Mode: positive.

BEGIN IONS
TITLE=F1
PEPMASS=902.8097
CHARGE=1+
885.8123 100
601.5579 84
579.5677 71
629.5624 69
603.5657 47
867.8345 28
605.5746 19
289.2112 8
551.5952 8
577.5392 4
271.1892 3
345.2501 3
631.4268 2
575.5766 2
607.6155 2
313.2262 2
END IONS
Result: The ion is C57H108NO6+. Retention 69.8 min.
Peak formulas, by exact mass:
- 885.8123 C57H107NO5+•
- 603.5657 C40H75O3+
- 579.5677 C38H75O3+

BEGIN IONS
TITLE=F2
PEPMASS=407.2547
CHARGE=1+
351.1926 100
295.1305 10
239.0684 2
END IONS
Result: The ion is C27H35O3+. Retention 29.7 min.
Peak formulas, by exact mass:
- 351.1926 C23H27O3+
- 295.1305 C19H19O3+

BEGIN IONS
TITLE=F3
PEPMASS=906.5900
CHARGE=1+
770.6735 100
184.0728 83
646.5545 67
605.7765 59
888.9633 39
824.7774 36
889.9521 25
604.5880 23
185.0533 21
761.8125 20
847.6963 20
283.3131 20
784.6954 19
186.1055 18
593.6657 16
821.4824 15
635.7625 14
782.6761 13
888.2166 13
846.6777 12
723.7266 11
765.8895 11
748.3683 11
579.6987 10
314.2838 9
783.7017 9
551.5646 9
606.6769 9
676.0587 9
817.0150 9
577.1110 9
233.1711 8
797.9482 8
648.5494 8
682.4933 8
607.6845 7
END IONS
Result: phosphatidylcholine; PC 46:12; C54H84NO8P; [M+H]+. Retention 57.8 min.
Peak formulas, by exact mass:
- 682.4933 C42H69NO4P+
- 648.5494 C40H74NO5+
- 184.0728 C5H15NO4P+

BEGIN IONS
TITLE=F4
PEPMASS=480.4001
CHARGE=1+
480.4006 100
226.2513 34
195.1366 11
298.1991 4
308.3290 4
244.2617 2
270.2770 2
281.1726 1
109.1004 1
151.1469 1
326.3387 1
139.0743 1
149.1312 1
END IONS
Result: Best ion formula, uncertain: C29H54NO4+. Retention 24.9 min.
Peak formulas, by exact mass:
- 480.4006 C29H54NO4+ precursor
- 308.3290 C21H42N+
- 298.1991 C16H28NO4+
- 270.2770 C17H36NO+
- 244.2617 C15H34NO+
- 226.2513 C15H32N+
- 195.1366 C12H19O2+

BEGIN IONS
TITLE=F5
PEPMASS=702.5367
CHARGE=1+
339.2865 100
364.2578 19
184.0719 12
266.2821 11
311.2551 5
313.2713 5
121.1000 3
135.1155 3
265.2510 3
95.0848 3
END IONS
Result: Ion C39H77NO7P+, likely [M+H]+ of C39H76NO7P; structure open. Retention 51.1 min.
Peak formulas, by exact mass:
- 364.2578 C18H39NO4P+
- 339.2865 C21H39O3+
- 313.2713 C19H37O3+
- 311.2551 C19H35O3+
- 266.2821 C18H36N+
- 184.0719 C5H15NO4P+

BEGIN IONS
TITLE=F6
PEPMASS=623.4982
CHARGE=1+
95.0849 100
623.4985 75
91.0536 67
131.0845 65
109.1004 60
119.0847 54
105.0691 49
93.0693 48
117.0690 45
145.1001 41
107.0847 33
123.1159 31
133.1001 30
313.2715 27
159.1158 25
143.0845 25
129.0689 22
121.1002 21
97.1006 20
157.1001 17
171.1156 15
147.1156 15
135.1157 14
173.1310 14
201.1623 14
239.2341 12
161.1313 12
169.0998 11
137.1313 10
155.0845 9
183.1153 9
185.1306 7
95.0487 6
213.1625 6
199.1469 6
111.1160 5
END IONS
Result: The ion is C41H67O4+. Retention 24.0 min.
Peak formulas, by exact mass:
- 623.4985 C41H67O4+ precursor
- 313.2715 C19H37O3+
- 239.2341 C16H31O+
- 213.1625 C16H21+
- 201.1623 C15H21+
- 199.1469 C15H19+
- 185.1306 C14H17+
- 183.1153 C14H15+
- 173.1310 C13H17+
- 171.1156 C13H15+
- 169.0998 C13H13+
- 161.1313 C12H17+
- 159.1158 C12H15+
- 157.1001 C12H13+
- 155.0845 C12H11+
- 147.1156 C11H15+
- 145.1001 C11H13+
- 143.0845 C11H11+
- 137.1313 C10H17+
- 135.1157 C10H15+
- 133.1001 C10H13+
- 131.0845 C10H11+
- 129.0689 C10H9+
- 123.1159 C9H15+
- 121.1002 C9H13+
- 119.0847 C9H11+
- 117.0690 C9H9+
- 111.1160 C8H15+
- 109.1004 C8H13+
- 107.0847 C8H11+
- 105.0691 C8H9+
- 97.1006 C7H13+
- 95.0849 C7H11+
- 95.0487 C6H7O+
- 93.0693 C7H9+
- 91.0536 C7H7+

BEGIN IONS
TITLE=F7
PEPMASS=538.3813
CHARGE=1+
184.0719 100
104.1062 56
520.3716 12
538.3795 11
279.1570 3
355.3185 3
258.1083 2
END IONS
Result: Level 3: LPC 19:0 | C27H56NO7P | [M+H]+. Retention 23.3 min.
Peak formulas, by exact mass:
- 538.3795 C27H57NO7P+ precursor
- 520.3716 C27H55NO6P+
- 184.0719 C5H15NO4P+
- 104.1062 C5H14NO+

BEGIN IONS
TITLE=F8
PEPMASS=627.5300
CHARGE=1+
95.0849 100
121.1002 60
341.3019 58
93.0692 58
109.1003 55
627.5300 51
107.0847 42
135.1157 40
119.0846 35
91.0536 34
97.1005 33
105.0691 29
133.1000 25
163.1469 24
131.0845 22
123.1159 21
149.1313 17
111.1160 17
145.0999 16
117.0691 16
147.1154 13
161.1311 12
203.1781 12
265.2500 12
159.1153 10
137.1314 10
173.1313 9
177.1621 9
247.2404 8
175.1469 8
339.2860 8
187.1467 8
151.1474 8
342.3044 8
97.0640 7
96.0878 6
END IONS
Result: Ion C41H71O4+, likely [M+H-H2O]+ of C41H72O5; structure open. Retention 25.5 min.
Peak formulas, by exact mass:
- 627.5300 C41H71O4+ precursor
- 341.3019 C21H41O3+
- 339.2860 C21H39O3+
- 265.2500 C18H33O+
- 247.2404 C18H31+
- 203.1781 C15H23+
- 187.1467 C14H19+
- 177.1621 C13H21+
- 175.1469 C13H19+
- 173.1313 C13H17+
- 163.1469 C12H19+
- 161.1311 C12H17+
- 159.1153 C12H15+
- 151.1474 C11H19+
- 149.1313 C11H17+
- 147.1154 C11H15+
- 145.0999 C11H13+
- 137.1314 C10H17+
- 135.1157 C10H15+
- 133.1000 C10H13+
- 131.0845 C10H11+
- 123.1159 C9H15+
- 121.1002 C9H13+
- 119.0846 C9H11+
- 117.0691 C9H9+
- 111.1160 C8H15+
- 109.1003 C8H13+
- 107.0847 C8H11+
- 105.0691 C8H9+
- 97.1005 C7H13+
- 97.0640 C6H9O+
- 95.0849 C7H11+
- 93.0692 C7H9+
- 91.0536 C7H7+

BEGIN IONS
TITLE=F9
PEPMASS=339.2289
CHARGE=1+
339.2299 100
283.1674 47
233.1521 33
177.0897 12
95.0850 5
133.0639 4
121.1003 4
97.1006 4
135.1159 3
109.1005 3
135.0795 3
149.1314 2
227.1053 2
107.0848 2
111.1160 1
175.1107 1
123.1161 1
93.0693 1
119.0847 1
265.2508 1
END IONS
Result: Ion C23H31O2+, likely [M+H]+ of C23H30O2; structure open. Retention 28.4 min.
Peak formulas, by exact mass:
- 339.2299 C23H31O2+ precursor
- 283.1674 C19H23O2+
- 233.1521 C15H21O2+
- 177.0897 C11H13O2+
- 135.1159 C10H15+
- 135.0795 C9H11O+
- 133.0639 C9H9O+
- 121.1003 C9H13+
- 109.1005 C8H13+
- 97.1006 C7H13+
- 95.0850 C7H11+

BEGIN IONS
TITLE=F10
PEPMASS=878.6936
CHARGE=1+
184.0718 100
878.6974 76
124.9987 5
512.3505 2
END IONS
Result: Lipid: PC O-44:5 (C52H96NO7P, [M+H]+). Sum composition; the individual chains are not resolved. Retention 60.3 min.
Peak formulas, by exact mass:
- 878.6974 C52H97NO7P+ precursor
- 184.0718 C5H15NO4P+
- 124.9987 C2H6O4P+

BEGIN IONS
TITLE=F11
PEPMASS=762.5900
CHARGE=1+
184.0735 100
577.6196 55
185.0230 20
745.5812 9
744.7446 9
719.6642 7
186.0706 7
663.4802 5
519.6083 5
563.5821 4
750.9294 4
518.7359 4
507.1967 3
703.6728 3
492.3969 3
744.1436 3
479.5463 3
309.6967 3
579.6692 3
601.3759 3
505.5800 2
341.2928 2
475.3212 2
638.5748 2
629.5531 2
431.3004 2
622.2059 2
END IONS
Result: phosphatidylcholine; PC 34:0; C42H84NO8P; [M+H]+. Sum composition; the individual chains are not resolved. Retention 89.5 min.
Peak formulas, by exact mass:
- 185.0230 C7H8NO3P+•
- 184.0735 C12H10NO+

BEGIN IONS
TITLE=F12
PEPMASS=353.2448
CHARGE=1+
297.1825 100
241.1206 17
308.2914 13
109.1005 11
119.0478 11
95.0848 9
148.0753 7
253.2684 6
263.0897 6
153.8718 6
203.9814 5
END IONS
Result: The ion is C24H33O2+. Retention 36.7 min.
Peak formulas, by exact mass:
- 297.1825 C20H25O2+
- 241.1206 C16H17O2+
- 119.0478 C8H7O+
- 109.1005 C8H13+
- 95.0848 C7H11+

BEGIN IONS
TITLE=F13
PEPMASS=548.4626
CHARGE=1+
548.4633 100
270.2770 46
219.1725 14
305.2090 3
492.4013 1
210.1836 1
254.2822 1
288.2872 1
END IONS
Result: Precursor ion composition C34H62NO4+; no structure assigned. Retention 30.0 min.
Peak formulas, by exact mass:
- 548.4633 C34H62NO4+ precursor
- 305.2090 C19H29O3+
- 270.2770 C17H36NO+
- 219.1725 C15H23O+

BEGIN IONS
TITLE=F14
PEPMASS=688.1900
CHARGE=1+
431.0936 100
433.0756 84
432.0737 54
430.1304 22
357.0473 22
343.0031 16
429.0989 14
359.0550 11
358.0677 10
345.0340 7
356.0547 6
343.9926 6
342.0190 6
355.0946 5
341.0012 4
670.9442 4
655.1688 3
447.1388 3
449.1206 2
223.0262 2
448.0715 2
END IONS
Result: Formula only (level 4): C24H38N3O18P, [M+H]+. Retention 51.8 min.

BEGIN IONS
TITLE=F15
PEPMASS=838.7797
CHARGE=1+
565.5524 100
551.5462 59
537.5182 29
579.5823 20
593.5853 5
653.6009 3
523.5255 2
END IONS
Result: Best ion formula, uncertain: C52H104NO6+. Retention 70.6 min.
Peak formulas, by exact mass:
- 593.5853 C39H77O3+
- 565.5524 C37H73O3+
- 537.5182 C35H69O3+

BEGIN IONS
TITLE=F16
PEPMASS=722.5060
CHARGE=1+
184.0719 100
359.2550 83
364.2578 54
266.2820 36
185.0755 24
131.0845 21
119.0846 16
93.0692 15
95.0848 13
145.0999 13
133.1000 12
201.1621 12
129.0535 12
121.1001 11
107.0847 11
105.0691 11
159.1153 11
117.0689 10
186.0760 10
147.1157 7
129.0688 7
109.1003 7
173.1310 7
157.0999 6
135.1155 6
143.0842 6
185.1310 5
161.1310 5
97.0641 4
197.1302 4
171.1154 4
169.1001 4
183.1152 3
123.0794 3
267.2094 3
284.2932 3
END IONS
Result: The ion is C41H73NO7P+. Retention 39.8 min.
Peak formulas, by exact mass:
- 364.2578 C18H39NO4P+
- 359.2550 C23H35O3+
- 266.2820 C18H36N+
- 201.1621 C15H21+
- 185.1310 C14H17+
- 184.0719 C5H15NO4P+
- 173.1310 C13H17+
- 161.1310 C12H17+
- 159.1153 C12H15+
- 157.0999 C12H13+
- 147.1157 C11H15+
- 145.0999 C11H13+
- 143.0842 C11H11+
- 135.1155 C10H15+
- 133.1000 C10H13+
- 131.0845 C10H11+
- 129.0688 C10H9+
- 129.0535 C6H9O3+
- 121.1001 C9H13+
- 119.0846 C9H11+
- 117.0689 C9H9+
- 109.1003 C8H13+
- 107.0847 C8H11+
- 105.0691 C8H9+
- 97.0641 C6H9O+
- 95.0848 C7H11+
- 93.0692 C7H9+

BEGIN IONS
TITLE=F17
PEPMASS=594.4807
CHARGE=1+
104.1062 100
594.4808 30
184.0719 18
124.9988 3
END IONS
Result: The ion is C32H69NO6P+. Retention 36.6 min.
Peak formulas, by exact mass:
- 594.4808 C32H69NO6P+ precursor
- 184.0719 C5H15NO4P+
- 104.1062 C5H14NO+

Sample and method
Organism or sample type: Homo sapiens
Mass spectrometer: LTQ Orbitrap Velos
Preparation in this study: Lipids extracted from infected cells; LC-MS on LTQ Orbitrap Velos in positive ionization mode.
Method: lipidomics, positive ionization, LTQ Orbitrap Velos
Material: cells
Strain: 2B4
Treatment: mock infection
Time: 0 h post-infection
Dose: MOI 5
Study: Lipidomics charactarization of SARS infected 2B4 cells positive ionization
